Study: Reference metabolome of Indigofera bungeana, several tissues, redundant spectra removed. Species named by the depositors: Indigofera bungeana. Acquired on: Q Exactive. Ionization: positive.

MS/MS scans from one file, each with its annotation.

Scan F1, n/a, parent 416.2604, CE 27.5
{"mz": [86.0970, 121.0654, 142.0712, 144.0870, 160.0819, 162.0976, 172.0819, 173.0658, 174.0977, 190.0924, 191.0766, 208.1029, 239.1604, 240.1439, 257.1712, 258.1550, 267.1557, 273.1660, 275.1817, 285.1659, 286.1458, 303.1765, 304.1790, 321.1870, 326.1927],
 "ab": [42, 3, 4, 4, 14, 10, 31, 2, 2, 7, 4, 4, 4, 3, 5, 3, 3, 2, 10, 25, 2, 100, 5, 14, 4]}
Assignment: Unknown.

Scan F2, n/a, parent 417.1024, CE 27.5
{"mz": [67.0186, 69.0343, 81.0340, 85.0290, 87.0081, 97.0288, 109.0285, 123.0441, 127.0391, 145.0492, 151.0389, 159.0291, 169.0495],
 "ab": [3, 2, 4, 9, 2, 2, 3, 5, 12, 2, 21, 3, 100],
 "label": ["", "", "", "C4H5O2+", "", "", "", "C7H7O2+", "C6H7O3+", "", "C8H7O3+", "", "C8H9O4+"]}
Assignment: Ion formula C17H21O12+; adduct and structure open.

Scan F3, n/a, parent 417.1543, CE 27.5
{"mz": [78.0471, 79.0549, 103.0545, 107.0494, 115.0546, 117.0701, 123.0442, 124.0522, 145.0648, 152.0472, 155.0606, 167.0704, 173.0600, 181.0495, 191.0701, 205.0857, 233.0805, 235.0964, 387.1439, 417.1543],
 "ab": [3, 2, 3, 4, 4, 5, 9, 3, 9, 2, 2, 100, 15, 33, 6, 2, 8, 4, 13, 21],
 "label": ["", "", "", "", "", "C9H9+", "C7H7O2+", "", "C10H9O+", "", "", "C9H11O3+", "C11H9O2+", "C9H9O4+", "C11H11O3+", "", "C13H13O4+", "", "C21H23O7+ (loss of CH2O)", "C22H25O8+ precursor"]}
Assignment: Ion formula C22H25O8+; adduct and structure open. Likely class: Furanoid lignans.
Ranked candidates for C22H26O9 [M+H-H2O]+: Ciwujiatone, COc1cc(C(=O)C2COC(c3cc(OC)c(O)c(OC)c3)C2CO)cc(OC)c1O (0.34); other (0.66)

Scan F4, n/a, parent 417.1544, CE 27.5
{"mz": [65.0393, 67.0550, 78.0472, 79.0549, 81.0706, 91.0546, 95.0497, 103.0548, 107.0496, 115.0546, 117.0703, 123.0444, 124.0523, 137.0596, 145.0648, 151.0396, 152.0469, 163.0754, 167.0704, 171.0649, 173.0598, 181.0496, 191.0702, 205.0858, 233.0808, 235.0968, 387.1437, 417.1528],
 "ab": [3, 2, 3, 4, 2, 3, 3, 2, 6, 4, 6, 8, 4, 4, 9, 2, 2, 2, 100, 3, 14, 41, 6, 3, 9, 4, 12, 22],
 "label": ["", "", "", "C6H7+", "", "", "", "", "C7H7O+", "C9H7+", "C9H9+", "C7H7O2+", "", "", "C10H9O+", "", "", "", "C9H11O3+", "", "C11H9O2+", "C9H9O4+", "C11H11O3+", "", "C13H13O4+", "C13H15O4+", "C21H23O7+ (loss of CH2O)", "C22H25O8+ precursor"]}
Assignment: Ion formula C22H25O8+; adduct and structure open.
Ranked candidates for C22H26O9 [M+H-H2O]+: Ciwujiatone, COc1cc(C(=O)C2COC(c3cc(OC)c(O)c(OC)c3)C2CO)cc(OC)c1O (0.34); other (0.66)

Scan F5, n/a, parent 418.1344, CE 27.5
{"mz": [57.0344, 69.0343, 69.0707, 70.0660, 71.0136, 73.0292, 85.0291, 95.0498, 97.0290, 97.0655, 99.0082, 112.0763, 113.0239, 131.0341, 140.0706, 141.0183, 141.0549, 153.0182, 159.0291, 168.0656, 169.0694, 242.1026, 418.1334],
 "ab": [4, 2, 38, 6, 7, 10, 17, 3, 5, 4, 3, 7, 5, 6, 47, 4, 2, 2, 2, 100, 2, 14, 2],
 "label": ["C3H5O+", "", "C5H9+", "C4H8N+", "C3H3O2+", "C3H5O2+", "C4H5O2+", "", "C5H5O2+", "", "", "C6H10NO+", "C5H5O3+", "C5H7O4+", "C7H10NO2+", "", "", "", "", "C8H10NO3+", "", "C11H16NO5+", "C17H24NO11+ precursor"]}
Assignment: Ion formula C17H24NO11+; adduct and structure open.

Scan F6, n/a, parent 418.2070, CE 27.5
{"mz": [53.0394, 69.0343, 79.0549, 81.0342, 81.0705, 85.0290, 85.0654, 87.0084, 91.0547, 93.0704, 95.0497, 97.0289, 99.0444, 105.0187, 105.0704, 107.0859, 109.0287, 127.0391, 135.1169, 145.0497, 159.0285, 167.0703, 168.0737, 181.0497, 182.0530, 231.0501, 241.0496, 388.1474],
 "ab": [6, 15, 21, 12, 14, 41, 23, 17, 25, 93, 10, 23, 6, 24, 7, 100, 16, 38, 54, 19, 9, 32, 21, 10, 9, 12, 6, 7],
 "label": ["C4H5+", "C4H5O+", "C6H7+", "C5H5O+", "C6H9+", "C4H5O2+", "C5H9O+", "C3H3O3+", "C7H7+", "C7H9+", "C6H7O+", "C5H5O2+", "C5H7O2+", "C3H5O4+", "C8H9+", "C8H11+", "C6H5O2+", "C6H7O3+", "C10H15+", "C6H9O4+", "C6H7O5+", "C9H11O3+", "", "C9H9O4+", "", "C9H11O7+", "", ""]}
Assignment: Ion C19H32NO9+, likely [M+NH4]+ of C19H28O9; structure open.

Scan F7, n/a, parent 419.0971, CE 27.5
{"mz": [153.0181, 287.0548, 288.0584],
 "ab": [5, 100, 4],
 "label": ["C7H5O4+", "C15H11O6+", ""]}
Assignment: Ion formula C20H19O10+; adduct and structure open. Likely class: Flavonoids.

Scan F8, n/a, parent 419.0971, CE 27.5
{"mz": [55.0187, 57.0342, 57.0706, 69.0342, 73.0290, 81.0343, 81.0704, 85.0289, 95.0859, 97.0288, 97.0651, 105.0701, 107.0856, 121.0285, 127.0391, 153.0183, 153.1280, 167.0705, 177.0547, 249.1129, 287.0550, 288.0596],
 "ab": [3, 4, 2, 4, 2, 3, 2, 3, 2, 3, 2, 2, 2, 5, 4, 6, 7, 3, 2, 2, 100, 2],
 "label": ["", "", "", "", "C3H5O2+", "", "", "", "", "", "", "", "", "C7H5O2+", "", "C7H5O4+", "", "", "", "", "C15H11O6+", ""]}
Assignment: C20H18O10, [M+H]+: Kaempferol-3-O-arabinoside or an isomer (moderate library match). O=c1c(OC2OCC(O)C(O)C2O)c(-c2ccc(O)cc2)oc2cc(O)cc(O)c12 Alternative with the same formula: Juglanin (O=c1c(OC2OC(CO)C(O)C2O)c(-c2ccc(O)cc2)oc2cc(O)cc(O)c12).

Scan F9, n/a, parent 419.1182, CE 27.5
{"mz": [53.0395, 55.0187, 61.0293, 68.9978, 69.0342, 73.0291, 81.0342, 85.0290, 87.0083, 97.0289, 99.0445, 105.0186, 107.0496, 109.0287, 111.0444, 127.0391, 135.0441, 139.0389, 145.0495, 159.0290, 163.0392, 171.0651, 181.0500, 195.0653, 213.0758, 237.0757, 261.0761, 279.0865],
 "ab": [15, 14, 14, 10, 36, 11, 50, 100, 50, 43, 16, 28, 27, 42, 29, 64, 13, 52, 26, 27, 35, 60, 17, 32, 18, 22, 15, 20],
 "label": ["C4H5+", "C3H3O+", "C2H5O2+", "C3HO2+", "C4H5O+", "C3H5O2+", "C5H5O+", "C4H5O2+", "C3H3O3+", "C5H5O2+", "C5H7O2+", "C3H5O4+", "C7H7O+", "C6H5O2+", "C6H7O2+", "C6H7O3+", "C8H7O2+", "C7H7O3+", "C6H9O4+", "C6H7O5+", "C9H7O3+", "C8H11O4+", "C9H9O4+", "C10H11O4+", "C10H13O5+", "C12H13O5+", "C14H13O5+", "C14H15O6+"]}
Assignment: Ion C17H23O12+, likely [M+H]+ of C17H22O12; structure open. Likely class: Organooxygen compounds.
Ranked candidates for C17H22O12 [M+H]+: COc1cc(OC2OC(COC(=O)CC(=O)O)C(O)C(O)C2O)cc(OC)c1O (in silico) (0.19); other (0.81)

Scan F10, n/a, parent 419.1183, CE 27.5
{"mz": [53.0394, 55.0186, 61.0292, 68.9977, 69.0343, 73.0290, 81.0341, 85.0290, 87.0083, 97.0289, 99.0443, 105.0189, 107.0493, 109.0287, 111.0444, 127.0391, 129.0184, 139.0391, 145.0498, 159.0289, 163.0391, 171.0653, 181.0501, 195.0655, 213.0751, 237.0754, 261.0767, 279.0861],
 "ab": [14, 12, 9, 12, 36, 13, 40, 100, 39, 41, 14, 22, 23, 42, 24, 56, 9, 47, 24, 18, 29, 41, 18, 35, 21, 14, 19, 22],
 "label": ["C4H5+", "C3H3O+", "C2H5O2+", "C3HO2+", "C4H5O+", "C3H5O2+", "C5H5O+", "C4H5O2+", "C3H3O3+", "C5H5O2+", "C5H7O2+", "C3H5O4+", "C7H7O+", "C6H5O2+", "C6H7O2+", "C6H7O3+", "C5H5O4+", "C7H7O3+", "C6H9O4+", "C6H7O5+", "C9H7O3+", "C8H11O4+", "C9H9O4+", "C10H11O4+", "C10H13O5+", "C12H13O5+", "C14H13O5+", "C14H15O6+"]}
Assignment: Ion C17H23O12+, likely [M+H]+ of C17H22O12; structure open.
Ranked candidates for C17H22O12 [M+H]+: COc1cc(OC2OC(COC(=O)CC(=O)O)C(O)C(O)C2O)cc(OC)c1O (in silico) (0.19); other (0.81)

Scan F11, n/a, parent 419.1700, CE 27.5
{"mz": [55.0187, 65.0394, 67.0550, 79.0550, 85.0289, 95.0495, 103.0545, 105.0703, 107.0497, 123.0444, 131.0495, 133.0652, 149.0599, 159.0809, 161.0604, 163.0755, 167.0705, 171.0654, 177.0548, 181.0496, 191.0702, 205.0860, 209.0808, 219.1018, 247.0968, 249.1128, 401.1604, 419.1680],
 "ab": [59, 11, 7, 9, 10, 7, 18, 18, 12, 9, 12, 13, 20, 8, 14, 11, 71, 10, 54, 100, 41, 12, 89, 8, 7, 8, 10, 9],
 "label": ["C3H3O+", "C5H5+", "C5H7+", "C6H7+", "C4H5O2+", "C6H7O+", "C8H7+", "C8H9+", "C7H7O+", "C7H7O2+", "C9H7O+", "C9H9O+", "C9H9O2+", "C11H11O+", "C10H9O2+", "C10H11O2+", "C9H11O3+", "C8H11O4+", "C10H9O3+", "C9H9O4+", "C11H11O3+", "C12H13O3+", "C11H13O4+", "C13H15O3+", "C14H15O4+", "C14H17O4+", "C22H25O7+ (loss of H2O)", "C22H27O8+ precursor"]}
Assignment: Ion formula C22H27O8+; adduct and structure open.
Ranked candidates: syringaresinol, COc1cc(C2OCC3C(c4cc(OC)c(O)c(OC)c4)OCC23)cc(OC)c1O as [M+H]+ (0.14); COc1cc(C(O)C(CO)Oc2c(OC)cc(C=CCO)cc2OC)cc(OC)c1O as [M+H-H2O]+ (0.04); COc1cc(C2OC(c3cc(OC)c(O)c(OC)c3)C(CO)C2CO)cc(OC)c1O as [M+H-H2O]+ (0.04); other (0.78)

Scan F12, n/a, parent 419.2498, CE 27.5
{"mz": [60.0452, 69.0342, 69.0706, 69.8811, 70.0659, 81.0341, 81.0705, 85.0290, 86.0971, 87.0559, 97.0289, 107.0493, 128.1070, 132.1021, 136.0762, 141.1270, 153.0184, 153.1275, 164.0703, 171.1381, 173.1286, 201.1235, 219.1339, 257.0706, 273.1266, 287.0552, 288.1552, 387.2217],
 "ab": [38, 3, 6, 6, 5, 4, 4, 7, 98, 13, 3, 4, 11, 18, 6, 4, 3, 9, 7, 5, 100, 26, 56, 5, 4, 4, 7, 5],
 "label": ["C2H6NO+", "", "C5H9+", "", "C4H8N+", "", "C6H9+", "C4H5O2+", "C5H12N+", "C3H7N2O+", "", "", "C7H14NO+", "C6H14NO2+", "C8H10NO+", "C9H17O+", "", "C10H17O+", "C9H10NO2+", "C10H19O2+", "C8H17N2O2+", "C9H17N2O3+", "C9H19N2O4+", "", "", "", "C12H22N3O5+", ""]}
Assignment: Ion C18H35N4O7+, likely [M+H]+ of C18H34N4O7; structure open. Likely class: Polypeptides.
Ranked candidates for C18H34N4O7 [M+H]+: CC(C)CC(NC(=O)C(CO)NC(=O)C(CC(C)C)NC(=O)C(N)CO)C(=O)O (in silico) (0.04); CCC(C)C(NC(=O)C(N)CO)C(=O)NC(CO)C(=O)NC(CC(C)C)C(=O)O (in silico) (0.03); CCC(C)C(NC(=O)C(CO)NC(=O)C(NC(=O)C(N)CO)C(C)CC)C(=O)O (in silico) (0.03); other (0.90)

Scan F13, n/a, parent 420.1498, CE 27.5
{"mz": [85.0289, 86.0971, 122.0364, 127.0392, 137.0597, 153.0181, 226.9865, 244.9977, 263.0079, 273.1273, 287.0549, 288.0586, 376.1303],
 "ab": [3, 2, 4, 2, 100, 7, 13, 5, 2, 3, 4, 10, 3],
 "label": ["", "", "", "", "C8H9O2+", "C7H5O4+", "", "", "", "", "", "", ""]}
Assignment: Ion C17H26NO11+, likely [M+NH4]+ of C17H22O11; structure open.
Ranked candidates for C17H22O11 [M+NH4]+: COc1cc(CO)ccc1OC1OC(COC(=O)CC(=O)O)C(O)C(O)C1O (in silico) (0.14); other (0.86)

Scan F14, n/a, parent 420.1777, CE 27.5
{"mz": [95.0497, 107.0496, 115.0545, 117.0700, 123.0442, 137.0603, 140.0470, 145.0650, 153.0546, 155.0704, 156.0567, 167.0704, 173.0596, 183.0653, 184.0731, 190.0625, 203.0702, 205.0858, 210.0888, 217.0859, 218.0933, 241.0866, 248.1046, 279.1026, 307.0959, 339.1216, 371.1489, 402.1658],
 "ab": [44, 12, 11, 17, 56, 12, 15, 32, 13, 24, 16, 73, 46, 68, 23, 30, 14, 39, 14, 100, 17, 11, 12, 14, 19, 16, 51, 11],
 "label": ["C6H7O+", "C7H7O+ hydroxybenzyl", "", "C9H9+", "C7H7O2+", "C8H9O2+", "C7H8O3+•", "C10H9O+", "C8H9O3+ from *c1cc(OC)c(O)c(OC)c1", "C8H11O3+ from *c1cc(OC)c(O)c(OC)c1", "", "C9H11O3+", "C11H9O2+", "C9H11O4+", "C9H12O4+•", "C11H10O3+•", "C12H11O3+", "C12H13O3+", "C11H14O4+•", "C13H13O3+", "C13H14O3+•", "C15H13O3+", "C14H16O4+•", "", "C19H15O4+", "", "C21H23O6+ (loss of CH5O2)", ""]}
Assignment: Putatively Lyoniresinol (C22H28O8, [M]+): COc1cc(C2c3c(cc(OC)c(O)c3OC)CC(CO)C2CO)cc(OC)c1O

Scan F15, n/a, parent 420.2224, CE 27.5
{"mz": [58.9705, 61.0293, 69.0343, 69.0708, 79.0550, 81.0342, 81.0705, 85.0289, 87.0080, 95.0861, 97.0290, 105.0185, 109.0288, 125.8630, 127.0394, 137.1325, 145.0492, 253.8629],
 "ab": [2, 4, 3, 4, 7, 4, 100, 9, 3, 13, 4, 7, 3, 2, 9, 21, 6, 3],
 "label": ["", "", "", "", "C6H7+", "", "C6H9+", "C4H5O2+", "", "C7H11+", "C5H5O2+", "C3H5O4+", "", "", "C6H7O3+", "C10H17+", "C6H9O4+", ""]}
Assignment: Ion C19H34NO9+, likely [M+NH4]+ of C19H30O9; structure open.
Ranked candidates for C19H30O9 [M+NH4]+: C=CC(C)(CCC=C(C)C)OC1OC(COC(=O)CC(=O)O)C(O)C(O)C1O (0.44); CC(C)=CCCC(C)=CCOC1OC(COC(=O)CC(=O)O)C(O)C(O)C1O (0.33); other (0.23)

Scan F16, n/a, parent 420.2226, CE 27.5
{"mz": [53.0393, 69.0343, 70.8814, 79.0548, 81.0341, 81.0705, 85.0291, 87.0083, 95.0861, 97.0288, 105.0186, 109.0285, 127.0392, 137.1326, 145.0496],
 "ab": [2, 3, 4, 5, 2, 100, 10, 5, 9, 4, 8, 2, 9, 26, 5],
 "label": ["", "", "", "C6H7+", "", "C6H9+", "C4H5O2+", "C3H3O3+", "C7H11+", "C5H5O2+", "C3H5O4+", "", "C6H7O3+", "C10H17+", "C6H9O4+"]}
Assignment: Ion C19H34NO9+, likely [M+NH4]+ of C19H30O9; structure open.
Ranked candidates for C19H30O9 [M+NH4]+: C=CC(C)(CCC=C(C)C)OC1OC(COC(=O)CC(=O)O)C(O)C(O)C1O (0.44); CC(C)=CCCC(C)=CCOC1OC(COC(=O)CC(=O)O)C(O)C(O)C1O (0.33); other (0.23)

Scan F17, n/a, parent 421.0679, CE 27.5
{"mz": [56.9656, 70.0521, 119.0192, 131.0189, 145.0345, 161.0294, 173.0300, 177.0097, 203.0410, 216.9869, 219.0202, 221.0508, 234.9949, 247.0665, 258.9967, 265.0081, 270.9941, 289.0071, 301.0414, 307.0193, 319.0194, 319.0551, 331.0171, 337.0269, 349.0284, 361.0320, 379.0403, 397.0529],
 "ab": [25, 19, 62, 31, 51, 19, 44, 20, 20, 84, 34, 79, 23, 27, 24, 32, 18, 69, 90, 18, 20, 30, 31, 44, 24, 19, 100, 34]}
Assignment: No confident match or formula.

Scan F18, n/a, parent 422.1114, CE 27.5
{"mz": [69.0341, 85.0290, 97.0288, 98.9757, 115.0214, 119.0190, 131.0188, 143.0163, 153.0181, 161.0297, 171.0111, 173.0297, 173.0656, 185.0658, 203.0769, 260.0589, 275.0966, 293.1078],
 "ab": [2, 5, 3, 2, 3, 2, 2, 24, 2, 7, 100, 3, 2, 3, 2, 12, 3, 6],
 "label": ["", "C4H5O2+", "", "", "", "", "", "C6H7O2S+", "", "", "C7H7O3S+", "", "", "", "", "C10H14NO5S+", "", ""]}
Assignment: Ion C16H24NO10S+, likely [M+H]+ of C16H23NO10S; structure open.

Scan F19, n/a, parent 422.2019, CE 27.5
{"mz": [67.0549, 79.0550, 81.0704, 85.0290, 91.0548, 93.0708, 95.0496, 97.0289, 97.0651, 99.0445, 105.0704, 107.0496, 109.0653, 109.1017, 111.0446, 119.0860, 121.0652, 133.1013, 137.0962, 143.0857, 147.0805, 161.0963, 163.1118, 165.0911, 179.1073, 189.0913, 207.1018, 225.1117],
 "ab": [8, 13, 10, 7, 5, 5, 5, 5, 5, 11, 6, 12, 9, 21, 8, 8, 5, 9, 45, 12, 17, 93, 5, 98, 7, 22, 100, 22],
 "label": ["C5H7+", "C6H7+", "C6H9+", "C4H5O2+", "C7H7+", "C7H9+", "C6H7O+", "C5H5O2+", "C6H9O+", "C5H7O2+", "C8H9+", "C7H7O+", "C7H9O+", "C8H13+", "C6H7O2+", "C9H11+", "C8H9O+", "C10H13+", "C9H13O+", "C11H11+", "C10H11O+", "C11H13O+", "C11H15O+", "C10H13O2+", "C11H15O2+", "C12H13O2+", "C12H15O3+", "C12H17O4+"]}
Assignment: Ion C18H32NO10+, likely [M+NH4]+ of C18H28O10; structure open.
Ranked candidates for C18H28O10 [M+NH4]+: CC(=CC=CCC(C)C(O)CC(=O)O)C(=O)OC1OC(CO)C(O)C(O)C1O (0.06); CC(=CC=CCC(C)C(CC(=O)O)OC1OC(CO)C(O)C(O)C1O)C(=O)O (0.04); other (0.90)

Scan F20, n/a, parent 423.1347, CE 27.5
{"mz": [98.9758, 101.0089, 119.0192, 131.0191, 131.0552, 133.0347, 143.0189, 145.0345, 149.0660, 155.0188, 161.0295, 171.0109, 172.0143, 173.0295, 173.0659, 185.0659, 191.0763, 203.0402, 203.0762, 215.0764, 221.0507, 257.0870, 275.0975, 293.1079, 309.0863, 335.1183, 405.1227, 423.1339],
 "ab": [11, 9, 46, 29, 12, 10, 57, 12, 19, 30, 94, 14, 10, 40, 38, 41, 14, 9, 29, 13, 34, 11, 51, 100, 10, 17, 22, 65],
 "label": ["", "", "", "", "", "", "", "", "", "", "", "C5HF2N4O+", "", "", "", "", "", "", "", "", "", "C7H11N7O4+•", "", "C11H11F2N8+", "", "C13H13F2N8O+ (loss of C3H4O3)", "C16H15F2N8O3+ (loss of H2O)", "C16H17F2N8O4+ precursor"]}
Assignment: Best formula C16H16F2N8O4 as [M+H]+; not identified further.

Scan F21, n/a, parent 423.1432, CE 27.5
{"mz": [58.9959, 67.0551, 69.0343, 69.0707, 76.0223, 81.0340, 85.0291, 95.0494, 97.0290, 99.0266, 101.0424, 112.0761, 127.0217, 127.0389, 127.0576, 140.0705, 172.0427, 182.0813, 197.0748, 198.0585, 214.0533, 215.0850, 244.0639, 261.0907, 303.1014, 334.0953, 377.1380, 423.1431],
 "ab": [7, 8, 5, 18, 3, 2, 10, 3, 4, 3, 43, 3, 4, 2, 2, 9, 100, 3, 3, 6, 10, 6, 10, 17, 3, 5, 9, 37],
 "label": ["C2H3S+", "C5H7+", "C4H5O+", "C5H9+", "", "", "C4H5O2+", "", "C5H5O2+", "", "C5H9S+", "", "C6H7OS+", "", "", "C7H10NO2+", "C7H10NO2S+", "", "", "C9H12NO2S+", "C9H12NO3S+", "C9H15N2O2S+", "C10H14NO4S+", "C10H17N2O4S+", "", "C13H20NO7S+ (loss of C3H7NO2)", "C15H25N2O7S+ (loss of CH2O2)", "C16H27N2O9S+ precursor"]}
Assignment: Ion C16H27N2O9S+, likely [M+H]+ of C16H26N2O9S; structure open.

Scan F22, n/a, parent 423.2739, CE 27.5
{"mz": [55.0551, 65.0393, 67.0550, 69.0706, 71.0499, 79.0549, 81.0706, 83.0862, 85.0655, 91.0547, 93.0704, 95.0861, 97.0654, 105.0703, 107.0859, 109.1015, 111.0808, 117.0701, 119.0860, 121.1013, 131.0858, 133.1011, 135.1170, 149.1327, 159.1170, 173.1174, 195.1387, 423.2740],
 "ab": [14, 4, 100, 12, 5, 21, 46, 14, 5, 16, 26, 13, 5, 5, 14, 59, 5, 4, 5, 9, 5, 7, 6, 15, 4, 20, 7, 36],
 "label": ["C4H7+", "", "C5H7+", "C5H9+", "C4H7O+", "C6H7+", "C6H9+", "C6H11+", "C5H9O+", "C7H7+", "C7H9+", "C7H11+", "C6H9O+", "C8H9+", "C8H11+", "C8H13+", "C7H11O+", "C9H9+", "C9H11+", "C9H13+", "C10H11+", "C10H13+", "C10H15+", "C11H17+", "C12H15+", "C9H17O3+", "C12H19O2+", "C24H39O6+ precursor"]}
Assignment: Ion formula C24H39O6+; adduct and structure open.
